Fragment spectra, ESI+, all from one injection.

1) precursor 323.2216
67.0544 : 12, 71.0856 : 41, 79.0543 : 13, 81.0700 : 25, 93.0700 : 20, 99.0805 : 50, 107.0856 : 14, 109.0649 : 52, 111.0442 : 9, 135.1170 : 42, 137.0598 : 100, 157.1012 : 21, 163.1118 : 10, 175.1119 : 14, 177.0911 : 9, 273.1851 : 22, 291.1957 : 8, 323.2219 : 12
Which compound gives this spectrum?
Ion formula C19H31O4+; adduct and structure open. Retention 310 s.
Annotated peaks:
  67.0544 = C5H7+
  71.0856 = C5H11+
  79.0543 = C6H7+
  81.0700 = C6H9+
  93.0700 = C7H9+
  99.0805 = C6H11O+
  107.0856 = C8H11+
  109.0649 = C7H9O+
  111.0442 = C6H7O2+
  135.1170 = C10H15+
  137.0598 = C8H9O2+
  157.1012 = C12H13+
  163.1118 = C11H15O+
  175.1119 = C12H15O+
  177.0911 = C11H13O2+
  273.1851 = C18H25O2+ (loss of CH6O2)
  291.1957 = C18H27O3+ (loss of CH4O)
  323.2219 = C19H31O4+ (precursor)

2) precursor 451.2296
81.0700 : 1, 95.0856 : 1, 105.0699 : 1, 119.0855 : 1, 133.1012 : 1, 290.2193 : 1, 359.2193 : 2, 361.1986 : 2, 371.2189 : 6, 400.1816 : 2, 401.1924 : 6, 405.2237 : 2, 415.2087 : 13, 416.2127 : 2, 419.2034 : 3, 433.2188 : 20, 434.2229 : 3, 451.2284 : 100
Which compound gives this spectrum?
Likely formula C22H36O8 ([M+Na]+, ion C22H36NaO8+). Retention 309 s.
Annotated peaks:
  81.0700 = C6H9+
  95.0856 = C7H11+
  105.0699 = C8H9+
  119.0855 = C9H11+
  359.2193 = C20H32NaO4+ (loss of C2H4O4)
  361.1986 = C19H30NaO5+ (loss of C3H6O3)
  371.2189 = C21H32NaO4+ (loss of CH4O4)
  405.2237 = C21H34NaO6+ (loss of CH2O2)
  419.2034 = C21H32NaO7+ (loss of CH4O)
  433.2188 = C22H34NaO7+ (loss of H2O)
  451.2284 = C22H36NaO8+ (precursor)

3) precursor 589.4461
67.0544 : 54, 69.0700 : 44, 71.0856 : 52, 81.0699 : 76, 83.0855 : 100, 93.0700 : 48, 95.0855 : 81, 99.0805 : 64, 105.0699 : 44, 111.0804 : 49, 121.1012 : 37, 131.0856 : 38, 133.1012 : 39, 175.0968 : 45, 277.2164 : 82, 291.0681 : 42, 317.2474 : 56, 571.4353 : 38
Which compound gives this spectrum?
Ion formula C36H61O6+; adduct and structure open. Retention 312 s.
Annotated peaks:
  67.0544 = C5H7+
  69.0700 = C5H9+
  71.0856 = C5H11+
  81.0699 = C6H9+
  83.0855 = C6H11+
  93.0700 = C7H9+
  95.0855 = C7H11+
  99.0805 = C6H11O+
  105.0699 = C8H9+
  111.0804 = C7H11O+
  131.0856 = C10H11+
  175.0968 = C8H15O4+
  277.2164 = C18H29O2+
  317.2474 = C21H33O2+
  571.4353 = C36H59O5+ (loss of H2O)

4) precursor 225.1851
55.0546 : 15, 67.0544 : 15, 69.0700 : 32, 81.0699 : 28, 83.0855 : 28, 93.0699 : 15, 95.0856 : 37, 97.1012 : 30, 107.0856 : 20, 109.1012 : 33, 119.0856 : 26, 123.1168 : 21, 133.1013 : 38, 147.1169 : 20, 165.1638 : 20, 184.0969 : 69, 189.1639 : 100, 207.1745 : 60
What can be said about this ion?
Ion formula C14H25O2+; adduct and structure open. Retention 309 s.
Annotated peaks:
  55.0546 = C4H7+
  67.0544 = C5H7+
  69.0700 = C5H9+
  81.0699 = C6H9+
  83.0855 = C6H11+
  93.0699 = C7H9+
  95.0856 = C7H11+
  97.1012 = C7H13+
  107.0856 = C8H11+
  109.1012 = C8H13+
  119.0856 = C9H11+
  123.1168 = C9H15+
  147.1169 = C11H15+ (loss of C3H10O2)
  165.1638 = C12H21+ (loss of C2H4O2)
  189.1639 = C14H21+ (loss of 2 H2O)
  207.1745 = C14H23O+ (loss of H2O)

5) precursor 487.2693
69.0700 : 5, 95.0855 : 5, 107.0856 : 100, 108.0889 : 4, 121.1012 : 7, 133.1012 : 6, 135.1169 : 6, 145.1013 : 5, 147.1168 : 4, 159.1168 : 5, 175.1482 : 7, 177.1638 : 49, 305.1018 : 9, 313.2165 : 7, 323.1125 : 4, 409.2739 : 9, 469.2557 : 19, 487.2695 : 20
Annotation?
Best ion formula, uncertain: C28H39O7+. Retention 308 s.
Annotated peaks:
  69.0700 = C5H9+
  95.0855 = C7H11+
  107.0856 = C8H11+
  135.1169 = C10H15+
  145.1013 = C11H13+
  147.1168 = C11H15+
  159.1168 = C12H15+
  175.1482 = C13H19+
  177.1638 = C13H21+
  305.1018 = C16H17O6+
  313.2165 = C21H29O2+
  323.1125 = C16H19O7+
  409.2739 = C27H37O3+ (loss of CH2O4)
  487.2695 = C28H39O7+ (precursor)

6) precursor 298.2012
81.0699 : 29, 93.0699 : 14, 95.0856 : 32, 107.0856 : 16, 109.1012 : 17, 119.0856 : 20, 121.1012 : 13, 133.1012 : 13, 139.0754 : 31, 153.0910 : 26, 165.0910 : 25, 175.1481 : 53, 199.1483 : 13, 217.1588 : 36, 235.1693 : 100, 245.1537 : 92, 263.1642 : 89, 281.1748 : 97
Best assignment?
Likely formula C16H24O4 ([M+NH4]+, ion C16H28NO4+). Retention 306 s.
Annotated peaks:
  81.0699 = C6H9+
  93.0699 = C7H9+
  95.0856 = C7H11+
  107.0856 = C8H11+
  109.1012 = C8H13+
  119.0856 = C9H11+
  139.0754 = C8H11O2+
  153.0910 = C9H13O2+
  165.0910 = C10H13O2+
  175.1481 = C13H19+
  199.1483 = C15H19+ (loss of CH9NO4)
  217.1588 = C15H21O+ (loss of CH7NO3)
  235.1693 = C15H23O2+ (loss of CH5NO2)
  245.1537 = C16H21O2+ (loss of 2 H2O + NH3)
  263.1642 = C16H23O3+ (loss of H2O + NH3)
  281.1748 = C16H25O4+ (loss of NH3)

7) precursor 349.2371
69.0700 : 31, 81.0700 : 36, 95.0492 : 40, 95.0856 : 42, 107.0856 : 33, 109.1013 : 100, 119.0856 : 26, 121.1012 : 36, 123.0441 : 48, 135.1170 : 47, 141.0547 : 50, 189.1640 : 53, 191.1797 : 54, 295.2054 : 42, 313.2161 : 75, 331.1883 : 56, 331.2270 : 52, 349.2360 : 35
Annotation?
Likely formula C21H32O4 ([M+H]+, ion C21H33O4+). Retention 313 s.
Annotated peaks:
  69.0700 = C5H9+
  81.0700 = C6H9+
  95.0492 = C6H7O+
  95.0856 = C7H11+
  107.0856 = C8H11+
  109.1013 = C8H13+
  119.0856 = C9H11+
  123.0441 = C7H7O2+
  135.1170 = C10H15+
  141.0547 = C7H9O3+
  189.1640 = C14H21+
  191.1797 = C14H23+
  295.2054 = C21H27O+ (loss of 3 H2O)
  313.2161 = C21H29O2+ (loss of 2 H2O)
  331.2270 = C21H31O3+ (loss of H2O)
  349.2360 = C21H33O4+ (precursor)

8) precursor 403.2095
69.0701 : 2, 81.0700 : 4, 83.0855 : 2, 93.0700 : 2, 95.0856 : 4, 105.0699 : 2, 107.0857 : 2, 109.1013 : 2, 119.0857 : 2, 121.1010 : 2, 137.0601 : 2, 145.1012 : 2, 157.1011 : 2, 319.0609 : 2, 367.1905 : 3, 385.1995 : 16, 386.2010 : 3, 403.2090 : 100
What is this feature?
Likely formula C21H32O6 ([M+Na]+, ion C21H32NaO6+). Retention 304 s.
Annotated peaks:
  69.0701 = C5H9+
  81.0700 = C6H9+
  83.0855 = C6H11+
  93.0700 = C7H9+
  95.0856 = C7H11+
  105.0699 = C8H9+
  107.0857 = C8H11+
  109.1013 = C8H13+
  119.0857 = C9H11+
  137.0601 = C8H9O2+
  145.1012 = C11H13+
  157.1011 = C12H13+
  385.1995 = C21H30NaO5+ (loss of H2O)
  403.2090 = C21H32NaO6+ (precursor)

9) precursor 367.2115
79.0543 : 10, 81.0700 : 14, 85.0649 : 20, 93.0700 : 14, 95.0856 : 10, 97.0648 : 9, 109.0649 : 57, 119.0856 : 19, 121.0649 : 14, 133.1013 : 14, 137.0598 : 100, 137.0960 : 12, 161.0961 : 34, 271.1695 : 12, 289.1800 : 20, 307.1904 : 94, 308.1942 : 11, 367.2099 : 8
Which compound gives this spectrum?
Ion formula C20H31O6+; adduct and structure open. Retention 305 s.
Annotated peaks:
  79.0543 = C6H7+
  81.0700 = C6H9+
  85.0649 = C5H9O+
  93.0700 = C7H9+
  95.0856 = C7H11+
  97.0648 = C6H9O+
  109.0649 = C7H9O+
  119.0856 = C9H11+
  121.0649 = C8H9O+
  137.0598 = C8H9O2+
  137.0960 = C9H13O+
  161.0961 = C11H13O+
  271.1695 = C18H23O2+ (loss of C2H8O4)
  289.1800 = C18H25O3+ (loss of C2H6O3)
  307.1904 = C18H27O4+ (loss of C2H4O2)
  367.2099 = C20H31O6+ (precursor)

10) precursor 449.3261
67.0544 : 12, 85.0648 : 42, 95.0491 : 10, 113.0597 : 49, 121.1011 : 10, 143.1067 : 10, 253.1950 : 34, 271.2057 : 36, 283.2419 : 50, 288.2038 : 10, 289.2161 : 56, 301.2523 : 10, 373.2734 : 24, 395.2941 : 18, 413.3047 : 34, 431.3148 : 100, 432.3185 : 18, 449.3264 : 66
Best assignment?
Ion formula C27H45O5+; adduct and structure open. Class: Steroids and steroid derivatives. Retention 312 s.
Annotated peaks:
  67.0544 = C5H7+
  85.0648 = C5H9O+
  95.0491 = C6H7O+
  113.0597 = C6H9O2+
  143.1067 = C8H15O2+
  271.2057 = C19H27O+
  283.2419 = C21H31+
  289.2161 = C19H29O2+
  301.2523 = C21H33O+
  373.2734 = C24H37O3+ (loss of C3H8O2)
  395.2941 = C27H39O2+ (loss of 3 H2O)
  413.3047 = C27H41O3+ (loss of 2 H2O)
  431.3148 = C27H43O4+ (loss of H2O)
  449.3264 = C27H45O5+ (precursor)

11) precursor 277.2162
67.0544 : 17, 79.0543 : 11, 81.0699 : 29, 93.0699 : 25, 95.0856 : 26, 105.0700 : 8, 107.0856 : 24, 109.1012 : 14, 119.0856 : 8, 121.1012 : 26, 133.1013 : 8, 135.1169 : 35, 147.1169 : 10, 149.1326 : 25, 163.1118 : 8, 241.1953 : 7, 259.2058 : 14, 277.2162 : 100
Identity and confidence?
Ion formula C18H29O2+; adduct and structure open. Class: Fatty Acyls. Retention 313 s.
Annotated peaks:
  67.0544 = C5H7+
  79.0543 = C6H7+
  81.0699 = C6H9+
  93.0699 = C7H9+
  95.0856 = C7H11+
  105.0700 = C8H9+
  107.0856 = C8H11+
  109.1012 = C8H13+
  119.0856 = C9H11+
  135.1169 = C10H15+
  147.1169 = C11H15+
  149.1326 = C11H17+
  163.1118 = C11H15O+
  241.1953 = C18H25+ (loss of 2 H2O)
  259.2058 = C18H27O+ (loss of H2O)
  277.2162 = C18H29O2+ (precursor)

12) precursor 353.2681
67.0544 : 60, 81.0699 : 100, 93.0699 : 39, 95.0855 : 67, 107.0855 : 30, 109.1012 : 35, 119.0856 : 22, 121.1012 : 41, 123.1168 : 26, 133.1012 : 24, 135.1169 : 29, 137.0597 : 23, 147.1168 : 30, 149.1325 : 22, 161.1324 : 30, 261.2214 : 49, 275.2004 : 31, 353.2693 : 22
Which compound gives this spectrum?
[M+H]+ of MG 18:3, C21H36O4. Retention 312 s.
Annotated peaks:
  67.0544 = C5H7+
  81.0699 = C6H9+
  93.0699 = C7H9+
  95.0855 = C7H11+
  107.0855 = C8H11+
  109.1012 = C8H13+
  119.0856 = C9H11+
  123.1168 = C9H15+
  135.1169 = C10H15+
  137.0597 = C8H9O2+
  147.1168 = C11H15+
  149.1325 = C11H17+
  161.1324 = C12H17+
  261.2214 = C18H29O+ (loss of C3H8O3)
  275.2004 = C18H27O2+ (loss of C3H10O2)
  353.2693 = C21H37O4+ (precursor)

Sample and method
Sample origin: Alternaria
MS platform: Q Exactive
Method: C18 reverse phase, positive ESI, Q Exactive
Material: fungal culture extract
Extract: ethyl acetate
Time: 3 weeks
Dataset: Chemical and Genetic Fungal Diversity
Accession: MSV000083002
